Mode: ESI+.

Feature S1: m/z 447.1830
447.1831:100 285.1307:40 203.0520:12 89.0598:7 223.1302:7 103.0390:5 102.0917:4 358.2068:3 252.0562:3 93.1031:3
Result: Likely formula C18H32O11 ([M+Na]+, ion C18H32NaO11+). It comes off at 2.4 min.
Annotated peaks: 89.0598: C4H9O2+; 103.0390: C4H7O3+; 203.0520: C6H12NaO6+; 223.1302: C11H20NaO3+; 285.1307: C12H22NaO6+; 447.1831: precursor

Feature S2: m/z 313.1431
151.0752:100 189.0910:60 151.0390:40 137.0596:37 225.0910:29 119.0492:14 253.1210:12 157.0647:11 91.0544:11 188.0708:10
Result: Ion formula C19H21O4+; adduct and structure open. It comes off at 2.6 min.
Annotated peaks: 91.0544: C7H7+; 119.0492: C8H7O+; 137.0596: C8H9O2+; 151.0390: C8H7O3+; 151.0752: C9H11O2+; 157.0647: C11H9O+; 189.0910: C12H13O2+; 225.0910: C15H13O2+ (loss of C4H8O2)

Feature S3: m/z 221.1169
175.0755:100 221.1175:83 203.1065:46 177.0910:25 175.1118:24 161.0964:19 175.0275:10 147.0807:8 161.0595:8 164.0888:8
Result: Ion formula C13H17O3+; adduct and structure open. It comes off at 2.2 min.
Annotated peaks: 147.0807: C10H11O+ (loss of C3H6O2); 161.0595: C10H9O2+ (loss of C3H8O); 161.0964: C11H13O+ (loss of C2H4O2); 175.0755: C11H11O2+ (loss of C2H6O); 175.1118: C12H15O+ (loss of CH2O2); 177.0910: C11H13O2+ (loss of C2H4O); 203.1065: C13H15O2+ (loss of H2O); 221.1175: precursor

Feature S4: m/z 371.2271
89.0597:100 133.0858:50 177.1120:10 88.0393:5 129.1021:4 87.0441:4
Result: C16H34O9, seen as [M+H]+; assigned to Octaethylene glycol, OCCOCCOCCOCCOCCOCCOCCOCCO. Class: Organooxygen compounds. It comes off at 2.3 min.
Structure candidates for C16H34O9 [M+H]+, most likely first: Octaethylene glycol, OCCOCCOCCOCCOCCOCCOCCOCCO, p=0.91; none of these, p=0.09
Annotated peaks: 89.0597: C4H9O2+ from *CCOCCO; 133.0858: C6H13O3+ from *CCOCCOCCO; 177.1120: C8H17O4+ from *CCOCCOCCOCCO

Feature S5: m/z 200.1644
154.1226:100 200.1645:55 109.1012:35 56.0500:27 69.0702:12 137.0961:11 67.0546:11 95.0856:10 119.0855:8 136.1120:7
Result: Ion formula C11H22NO2+; adduct and structure open. It comes off at 3.3 min.
Annotated peaks: 56.0500: C3H6N+; 67.0546: C5H7+; 69.0702: C5H9+; 95.0856: C7H11+; 109.1012: C8H13+ (loss of C3H9NO2); 119.0855: C9H11+ (loss of C2H11NO2); 136.1120: C9H14N+ (loss of C2H8O2); 137.0961: C9H13O+ (loss of C2H9NO); 154.1226: C9H16NO+ (loss of C2H6O); 200.1645: precursor

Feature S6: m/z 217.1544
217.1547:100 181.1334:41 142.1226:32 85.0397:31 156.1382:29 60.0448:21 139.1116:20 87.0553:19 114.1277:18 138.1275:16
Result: Likely formula C10H20N2O3 ([M+H]+, ion C10H21N2O3+). It comes off at 2.8 min.
Annotated peaks: 60.0448: C2H6NO+; 85.0397: C3H5N2O+; 87.0553: C3H7N2O+; 114.1277: C7H16N+; 138.1275: C9H16N+ (loss of CH5NO3); 139.1116: C9H15O+ (loss of CH6N2O2); 142.1226: C8H16NO+ (loss of C2H5NO2); 156.1382: C9H18NO+ (loss of CH3NO2); 181.1334: C10H17N2O+ (loss of 2 H2O); 217.1547: precursor

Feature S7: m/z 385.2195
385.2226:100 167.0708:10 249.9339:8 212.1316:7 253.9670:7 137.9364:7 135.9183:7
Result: Unassigned. It comes off at 2.0 min.

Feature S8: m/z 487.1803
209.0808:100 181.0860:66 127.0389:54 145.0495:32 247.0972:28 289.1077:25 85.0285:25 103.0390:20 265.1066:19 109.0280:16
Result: Ion formula C22H31O12+; adduct and structure open. It comes off at 2.3 min.
Annotated peaks: 85.0285: C4H5O2+; 103.0390: C4H7O3+; 109.0280: C6H5O2+; 127.0389: C6H7O3+; 145.0495: C6H9O4+; 181.0860: C10H13O3+; 209.0808: C11H13O4+; 247.0972: C14H15O4+; 265.1066: C14H17O5+; 289.1077: C16H17O5+

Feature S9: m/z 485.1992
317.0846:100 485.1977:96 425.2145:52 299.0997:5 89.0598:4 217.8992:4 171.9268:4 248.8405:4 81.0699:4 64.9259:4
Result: Likely formula C21H34O11 ([M+Na]+, ion C21H34NaO11+). It comes off at 3.4 min.
Annotated peaks: 89.0598: C4H9O2+; 317.0846: C11H18NaO9+; 485.1977: precursor

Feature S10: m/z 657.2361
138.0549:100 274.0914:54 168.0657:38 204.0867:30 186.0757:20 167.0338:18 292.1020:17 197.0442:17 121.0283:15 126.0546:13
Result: Level 2: 3'-SLN | C25H42N2O19 | [M+H-H2O]+ | CC(=O)NC1C(O)OC(CO)C(OC2OC(CO)C(O)C(OC3(C(=O)O)CC(O)C(NC(C)=O)C(C(O)C(O)CO)O3)C2O)C1O Alternative with the same formula: 6'-SLN (CC(=O)NC1C(O)OC(CO)C(OC2OC(COC3(C(=O)O)CC(O)C(NC(C)=O)C(C(O)C(O)CO)O3)C(O)C(O)C2O)C1O). Class: Organooxygen compounds. It comes off at 2.3 min.
Annotated peaks: 121.0283: C7H5O2+; 126.0546: C6H8NO2+; 138.0549: C7H8NO2+; 167.0338: C8H7O4+; 168.0657: C8H10NO3+; 186.0757: C8H12NO4+; 197.0442: C9H9O5+; 204.0867: C8H14NO5+; 274.0914: C11H16NO7+; 292.1020: C11H18NO8+

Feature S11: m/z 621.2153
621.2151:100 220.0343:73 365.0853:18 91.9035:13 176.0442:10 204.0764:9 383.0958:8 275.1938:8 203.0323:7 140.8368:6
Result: Likely formula C28H38O14 ([M+Na]+, ion C28H38NaO14+). It comes off at 2.9 min.
Annotated peaks: 176.0442: C8H9NaO3+•; 203.0323: C9H8NaO4+; 204.0764: C10H13NaO3+•; 220.0343: C9H9NaO5+•; 365.0853: C15H18NaO9+; 621.2151: precursor

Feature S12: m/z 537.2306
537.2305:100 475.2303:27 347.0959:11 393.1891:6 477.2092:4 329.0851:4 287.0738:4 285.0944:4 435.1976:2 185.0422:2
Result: Likely formula C25H38O11 ([M+Na]+, ion C25H38NaO11+). It comes off at 3.1 min.
Structure candidates for C25H38O11 [M+Na]+, most likely first: CC1=CC(=O)CC(C)(C)C1C=CC(C)OC1OC(COC(=O)CC(C)(O)CC(=O)O)C(O)C(O)C1O (in silico), p=0.15; none of these, p=0.85
Annotated peaks: 185.0422: C6H10NaO5+; 285.0944: C11H18NaO7+; 287.0738: C10H16NaO8+; 329.0851: C12H18NaO9+; 347.0959: C12H20NaO10+; 393.1891: C19H30NaO7+; 435.1976: C21H32NaO8+; 475.2303: C24H36NaO8+ (loss of CH2O3); 477.2092: C23H34NaO9+ (loss of C2H4O2); 537.2305: precursor

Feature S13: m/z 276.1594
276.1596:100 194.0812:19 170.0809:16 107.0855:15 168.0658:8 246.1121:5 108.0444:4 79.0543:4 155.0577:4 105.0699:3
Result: Ion formula C16H22NO3+; adduct and structure open. It comes off at 3.3 min.
Annotated peaks: 79.0543: C6H7+; 105.0699: C8H9+; 107.0855: C8H11+; 108.0444: C6H6NO+; 155.0577: C7H9NO3+•; 168.0658: C8H10NO3+; 170.0809: C8H12NO3+; 194.0812: C10H12NO3+ (loss of C6H10); 246.1121: C14H16NO3+ (loss of C2H6); 276.1596: precursor

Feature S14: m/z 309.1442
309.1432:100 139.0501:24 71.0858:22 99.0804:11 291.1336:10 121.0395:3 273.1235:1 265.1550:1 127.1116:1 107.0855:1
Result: Likely formula C15H20N2O5 ([M+H]+, ion C15H21N2O5+). It comes off at 2.9 min.
Annotated peaks: 71.0858: C5H11+; 99.0804: C6H11O+; 107.0855: C8H11+; 121.0395: C6H5N2O+; 127.1116: C8H15O+; 139.0501: C6H7N2O2+; 265.1550: C14H21N2O3+ (loss of CO2); 273.1235: C15H17N2O3+ (loss of 2 H2O); 291.1336: C15H19N2O4+ (loss of H2O); 309.1432: precursor

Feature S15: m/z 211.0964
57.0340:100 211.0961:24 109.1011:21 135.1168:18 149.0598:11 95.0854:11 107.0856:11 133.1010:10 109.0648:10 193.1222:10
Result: Ion formula C11H15O4+; adduct and structure open. It comes off at 2.9 min.
Annotated peaks: 57.0340: C3H5O+; 95.0854: C7H11+; 107.0856: C8H11+; 109.0648: C7H9O+; 109.1011: C8H13+; 133.1010: C10H13+ (loss of CH2O4); 149.0598: C9H9O2+ (loss of C2H6O2); 211.0961: precursor

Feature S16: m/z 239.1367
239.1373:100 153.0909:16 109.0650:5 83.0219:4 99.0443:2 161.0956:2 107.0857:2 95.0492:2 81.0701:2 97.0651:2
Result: Ion formula C10H20N2NaO3+; adduct and structure open. This ion alone may not settle the call. It comes off at 2.6 min.
Annotated peaks: 81.0701: C6H9+; 95.0492: C6H7O+; 97.0651: C6H9O+; 99.0443: C5H7O2+; 107.0857: C8H11+; 109.0650: C7H9O+; 153.0909: C9H13O2+ (loss of CH7N2NaO); 239.1373: precursor

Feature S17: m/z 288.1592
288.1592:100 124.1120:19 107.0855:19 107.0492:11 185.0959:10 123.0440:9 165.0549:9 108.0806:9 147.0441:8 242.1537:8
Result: Likely formula C17H21NO3 ([M+H]+, ion C17H22NO3+). Class: Carboxylic acids and derivatives. It comes off at 2.5 min.
Annotated peaks: 107.0492: C7H7O+; 107.0855: C8H11+; 108.0806: C7H10N+; 123.0440: C7H7O2+; 124.1120: C8H14N+; 147.0441: C9H7O2+; 165.0549: C9H9O3+; 185.0959: C13H13O+; 242.1537: C16H20NO+ (loss of CH2O2); 288.1592: precursor

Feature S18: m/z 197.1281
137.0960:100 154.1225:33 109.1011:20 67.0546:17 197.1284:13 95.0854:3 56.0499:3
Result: Ion formula C10H17N2O2+; adduct and structure open. It comes off at 2.4 min.
Annotated peaks: 67.0546: C5H7+; 109.1011: C8H13+ (loss of C2H4N2O2); 137.0960: C9H13O+ (loss of CH4N2O); 154.1225: C9H16NO+ (loss of HNCO); 197.1284: precursor

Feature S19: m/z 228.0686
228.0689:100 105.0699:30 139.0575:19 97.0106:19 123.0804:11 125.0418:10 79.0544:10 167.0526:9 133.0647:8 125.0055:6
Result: Ion formula probably C10H14NO3S+. It comes off at 2.6 min.
Annotated peaks: 79.0544: C6H7+; 97.0106: C5H5S+; 105.0699: C8H9+; 123.0804: C8H11O+; 125.0055: C6H5OS+; 125.0418: C7H9S+; 133.0647: C9H9O+ (loss of CH5NO2S); 139.0575: C8H11S+ (loss of C2H3NO3); 167.0526: C9H11OS+ (loss of CH3NO2); 228.0689: precursor

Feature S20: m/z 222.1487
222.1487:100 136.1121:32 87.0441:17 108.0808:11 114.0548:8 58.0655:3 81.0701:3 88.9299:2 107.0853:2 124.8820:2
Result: Ion formula C13H20NO2+; adduct and structure open. It comes off at 1.9 min.
Annotated peaks: 58.0655: C3H8N+; 81.0701: C6H9+; 87.0441: C4H7O2+; 107.0853: C8H11+; 108.0808: C7H10N+; 114.0548: C5H8NO2+; 136.1121: C9H14N+ (loss of C4H6O2); 222.1487: precursor

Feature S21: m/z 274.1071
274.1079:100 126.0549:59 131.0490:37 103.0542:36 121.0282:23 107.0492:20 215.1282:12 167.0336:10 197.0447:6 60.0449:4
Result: Ion formula C15H16NO4+; adduct and structure open. It comes off at 2.6 min.
Structure candidates for C15H15NO4 [M+H]+, most likely first: Cc1cc(O)cc(=O)n1C(Cc1ccccc1)C(=O)O, p=0.18; Cc1c(O)c(=O)ccn1C(Cc1ccccc1)C(=O)O, p=0.16; none of these, p=0.66
Annotated peaks: 60.0449: C2H6NO+; 103.0542: C8H7+; 107.0492: C7H7O+; 121.0282: C7H5O2+; 126.0549: C6H8NO2+; 131.0490: C9H7O+; 167.0336: C8H7O4+; 274.1079: precursor

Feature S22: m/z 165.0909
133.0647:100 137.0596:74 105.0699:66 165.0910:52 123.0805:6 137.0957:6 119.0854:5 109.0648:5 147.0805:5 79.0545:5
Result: Ion formula C10H13O2+; adduct and structure open. Class: Phenols. It comes off at 2.1 min.
Annotated peaks: 79.0545: C6H7+ (loss of C4H6O2); 105.0699: C8H9+ (loss of C2H4O2); 109.0648: C7H9O+ (loss of C3H4O); 119.0854: C9H11+ (loss of CH2O2); 123.0805: C8H11O+ (loss of C2H2O); 133.0647: C9H9O+ (loss of CH4O); 137.0596: C8H9O2+ (loss of C2H4); 137.0957: C9H13O+ (loss of CO); 147.0805: C10H11O+ (loss of H2O); 165.0910: precursor

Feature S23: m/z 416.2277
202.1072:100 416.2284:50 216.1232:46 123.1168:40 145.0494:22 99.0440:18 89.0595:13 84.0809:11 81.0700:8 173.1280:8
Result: Likely formula C20H33NO8 ([M+H]+, ion C20H34NO8+). It comes off at 2.5 min.
Annotated peaks: 81.0700: C6H9+; 84.0809: C5H10N+; 89.0595: C4H9O2+; 99.0440: C5H7O2+; 123.1168: C9H15+; 145.0494: C6H9O4+; 202.1072: C9H16NO4+; 216.1232: C10H18NO4+; 416.2284: precursor

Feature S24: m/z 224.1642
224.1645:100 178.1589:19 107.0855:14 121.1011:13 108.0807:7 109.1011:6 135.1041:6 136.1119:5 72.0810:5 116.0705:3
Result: Ion formula C13H22NO2+; adduct and structure open. Class: Carboxylic acids and derivatives. It comes off at 2.6 min.
Annotated peaks: 72.0810: C4H10N+; 107.0855: C8H11+; 108.0807: C7H10N+; 109.1011: C8H13+; 116.0705: C5H10NO2+; 121.1011: C9H13+; 135.1041: C9H13N+•; 136.1119: C9H14N+ (loss of C4H8O2); 178.1589: C12H20N+ (loss of CH2O2); 224.1645: precursor

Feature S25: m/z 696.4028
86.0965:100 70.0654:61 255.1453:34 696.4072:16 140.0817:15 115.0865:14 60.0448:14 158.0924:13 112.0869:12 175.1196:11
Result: Ion formula C31H54N9O9+; adduct and structure open. Class: Polypeptides. It comes off at 2.8 min.
Annotated peaks: 60.0448: C2H6NO+; 70.0654: C4H8N+; 86.0965: C5H12N+; 112.0869: C5H10N3+; 115.0865: C5H11N2O+; 140.0817: C6H10N3O+; 158.0924: C6H12N3O2+; 175.1196: C6H15N4O2+; 255.1453: C11H19N4O3+; 696.4072: precursor

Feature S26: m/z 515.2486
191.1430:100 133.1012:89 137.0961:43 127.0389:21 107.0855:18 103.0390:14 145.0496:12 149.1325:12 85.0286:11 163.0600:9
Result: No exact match. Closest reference: a known compound, CC1=C(C=CC(C)OC2OC(CO)C(O)C(O)C2OC2OCC(O)(CO)C2O)C(C)(C)CC(=O)C1 ([M+H]+ 503.2487), shifted by +12.0000 (+C). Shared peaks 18, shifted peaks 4. That gives C25H38O11 ([M+H]+). The link is tentative. It comes off at 3.1 min.
Annotated peaks: 85.0286: C4H5O2+; 107.0855: C8H11+; 133.1012: C10H13+; 137.0961: C9H13O+; 145.0496: C6H9O4+; 149.1325: C11H17+; 191.1430: C13H19O+

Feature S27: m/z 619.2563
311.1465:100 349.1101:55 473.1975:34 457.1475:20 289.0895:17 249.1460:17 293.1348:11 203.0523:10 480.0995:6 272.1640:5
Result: Likely formula C26H44O15 ([M+Na]+, ion C26H44NaO15+). Class: Fatty Acyls. It comes off at 2.7 min.
Annotated peaks: 203.0523: C6H12NaO6+; 249.1460: C13H22NaO3+; 289.0895: C10H18NaO8+; 311.1465: C14H24NaO6+; 349.1101: C12H22NaO10+

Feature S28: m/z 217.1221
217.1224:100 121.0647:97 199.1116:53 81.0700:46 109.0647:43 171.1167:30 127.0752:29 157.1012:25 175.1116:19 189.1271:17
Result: Ion formula C14H17O2+; adduct and structure open. It comes off at 2.7 min.
Annotated peaks: 81.0700: C6H9+; 109.0647: C7H9O+; 121.0647: C8H9O+ (loss of C6H8O); 127.0752: C7H11O2+ (loss of C7H6); 157.1012: C12H13+ (loss of C2H4O2); 171.1167: C13H15+ (loss of CH2O2); 175.1116: C12H15O+ (loss of C2H2O); 189.1271: C13H17O+ (loss of CO); 199.1116: C14H15O+ (loss of H2O); 217.1224: precursor

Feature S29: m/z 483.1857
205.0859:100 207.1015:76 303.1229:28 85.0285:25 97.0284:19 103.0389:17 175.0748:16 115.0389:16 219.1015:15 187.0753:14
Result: Ion formula probably C23H31O11+. This ion alone may not settle the call. It comes off at 2.6 min.
Annotated peaks: 85.0285: C4H5O2+; 97.0284: C5H5O2+; 103.0389: C4H7O3+; 115.0389: C5H7O3+; 175.0748: C11H11O2+; 187.0753: C12H11O2+; 205.0859: C12H13O3+; 207.1015: C12H15O3+; 219.1015: C13H15O3+; 303.1229: C17H19O5+

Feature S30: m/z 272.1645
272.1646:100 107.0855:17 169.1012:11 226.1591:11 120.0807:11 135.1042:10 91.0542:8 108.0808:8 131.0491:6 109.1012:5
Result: Likely formula C17H21NO2 ([M+H]+, ion C17H22NO2+). Class: Carboxylic acids and derivatives. It comes off at 3.2 min.
Annotated peaks: 91.0542: C7H7+; 107.0855: C8H11+; 108.0808: C7H10N+; 109.1012: C8H13+; 120.0807: C8H10N+; 131.0491: C9H7O+; 135.1042: C9H13N+•; 169.1012: C13H13+; 226.1591: C16H20N+ (loss of CH2O2); 272.1646: precursor

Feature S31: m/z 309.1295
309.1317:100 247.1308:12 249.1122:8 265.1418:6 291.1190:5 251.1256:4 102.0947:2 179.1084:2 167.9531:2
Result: Likely formula C14H22O6 ([M+Na]+, ion C14H22NaO6+). It comes off at 2.4 min.
Annotated peaks: 247.1308: C13H20NaO3+ (loss of CH2O3); 249.1122: C14H17O4+ (loss of H5NaO2); 251.1256: C12H20NaO4+ (loss of C2H2O2); 265.1418: C13H22NaO4+ (loss of CO2); 309.1317: precursor

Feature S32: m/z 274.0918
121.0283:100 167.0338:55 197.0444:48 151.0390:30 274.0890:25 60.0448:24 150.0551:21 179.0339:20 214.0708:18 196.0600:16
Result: Likely formula C11H19NO9 ([M+H-2H2O]+, ion C11H16NO7+). Class: Organooxygen compounds. It comes off at 2.4 min.
Structure candidates, most likely first: N-acetylneuraminate, CC(=O)NC1C(O)CC(O)(C(=O)O)OC1C(O)C(O)CO as [M+H-2H2O]+, p=0.30; 5-N-Acetyl-2-deoxy-2,3-didehydro-neuraminic acid, CC(=O)NC1C(O)C=C(C(=O)O)OC1C(O)C(O)CO as [M+H-H2O]+, p=0.21; N-acetyl-2,7-anhydro-alpha-neuraminic acid, CC(=O)NC1C(O)CC2(C(=O)O)OC(C(O)CO)C1O2 as [M+H-H2O]+, p=0.04; CC(=O)NC1C2CC(O)(OC1C(O)C(O)CO)C(=O)O2 as [M+H-H2O]+, p=0.04; none of these, p=0.41
Annotated peaks: 60.0448: C2H6NO+; 121.0283: C7H5O2+; 150.0551: C8H8NO2+; 151.0390: C8H7O3+; 167.0338: C8H7O4+; 179.0339: C9H7O4+ (loss of C2H9NO3); 196.0600: C9H10NO4+ (loss of C2H6O3); 197.0444: C9H9O5+ (loss of C2H7NO2); 214.0708: C9H12NO5+ (loss of C2H4O2); 274.0890: precursor

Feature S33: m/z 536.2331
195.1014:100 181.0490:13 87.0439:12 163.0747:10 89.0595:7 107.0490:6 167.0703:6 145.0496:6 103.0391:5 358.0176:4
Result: Likely formula C23H34O13 ([M+NH4]+, ion C23H38NO13+). It comes off at 2.6 min.
Annotated peaks: 87.0439: C4H7O2+; 89.0595: C4H9O2+; 103.0391: C4H7O3+; 107.0490: C7H7O+; 145.0496: C6H9O4+; 163.0747: C10H11O2+; 167.0703: C9H11O3+; 181.0490: C9H9O4+; 195.1014: C11H15O3+

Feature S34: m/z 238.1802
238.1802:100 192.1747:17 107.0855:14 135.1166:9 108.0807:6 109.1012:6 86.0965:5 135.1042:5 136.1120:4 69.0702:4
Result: Likely formula C14H23NO2 ([M+H]+, ion C14H24NO2+). Class: Carboxylic acids and derivatives. It comes off at 3.0 min.
Annotated peaks: 69.0702: C5H9+; 86.0965: C5H12N+; 107.0855: C8H11+; 108.0807: C7H10N+; 109.1012: C8H13+; 135.1042: C9H13N+•; 135.1166: C10H15+; 136.1120: C9H14N+; 192.1747: C13H22N+ (loss of CH2O2); 238.1802: precursor

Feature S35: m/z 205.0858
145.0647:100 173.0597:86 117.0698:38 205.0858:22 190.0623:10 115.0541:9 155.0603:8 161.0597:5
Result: Ion formula C12H13O3+; adduct and structure open. Class: Naphthalenes. It comes off at 2.9 min.
Annotated peaks: 115.0541: C9H7+ (loss of C3H6O3); 117.0698: C9H9+ (loss of C3H4O3); 145.0647: C10H9O+ (loss of C2H4O2); 161.0597: C10H9O2+ (loss of C2H4O); 173.0597: C11H9O2+ (loss of CH4O); 190.0623: C11H10O3+•; 205.0858: precursor

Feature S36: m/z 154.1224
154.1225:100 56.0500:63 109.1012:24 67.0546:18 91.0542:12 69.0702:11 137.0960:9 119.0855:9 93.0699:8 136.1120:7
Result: Ion formula C9H16NO+; adduct and structure open. It comes off at 2.5 min.
Annotated peaks: 56.0500: C3H6N+ (loss of C6H10O); 67.0546: C5H7+ (loss of C4H9NO); 69.0702: C5H9+ (loss of C4H7NO); 91.0542: C7H7+ (loss of C2H9NO); 93.0699: C7H9+ (loss of C2H7NO); 109.1012: C8H13+ (loss of CH3NO); 119.0855: C9H11+ (loss of H2O + NH3); 136.1120: C9H14N+ (loss of H2O); 137.0960: C9H13O+ (loss of NH3); 154.1225: precursor

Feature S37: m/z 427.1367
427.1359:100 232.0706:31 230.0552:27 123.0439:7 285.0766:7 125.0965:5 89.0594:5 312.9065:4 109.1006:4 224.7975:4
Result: Likely formula C21H24O8 ([M+Na]+, ion C21H24NaO8+). It comes off at 3.2 min.
Structure candidates for C21H24O8 [M+Na]+, most likely first: armaosigenin, COc1cc(C(O)C(CO)Oc2c(OC)cc(C=CC=O)cc2OC)ccc1O, p=0.06; COC(=O)C=Cc1ccc(OC(CO)C(O)c2ccc(O)c(OC)c2)c(OC)c1, p=0.04; none of these, p=0.90
Annotated peaks: 89.0594: C4H9O2+; 109.1006: C8H13+; 123.0439: C7H7O2+; 125.0965: C8H13O+; 230.0552: C11H11NaO4+•; 232.0706: C11H13NaO4+•; 285.0766: C16H13O5+; 427.1359: precursor

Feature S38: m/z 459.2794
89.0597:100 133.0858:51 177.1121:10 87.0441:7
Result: Ion formula C20H43O11+; adduct and structure open. Class: Organooxygen compounds. It comes off at 2.6 min.
Annotated peaks: 87.0441: C4H7O2+; 89.0597: C4H9O2+; 133.0858: C6H13O3+; 177.1121: C8H17O4+

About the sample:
Organism: Homo sapiens
MS platform: Q Exactive
Study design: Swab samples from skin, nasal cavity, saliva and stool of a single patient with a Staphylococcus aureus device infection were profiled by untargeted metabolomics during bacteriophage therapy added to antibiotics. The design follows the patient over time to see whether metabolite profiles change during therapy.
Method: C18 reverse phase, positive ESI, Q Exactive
Clinical group: Staphylococcus aureus device infection
Extract: ethanol-water (1:1)
Time: day 19
Material: skin swab
Treatment: bacteriophage therapy with antibiotics
Project: Bacteriophage
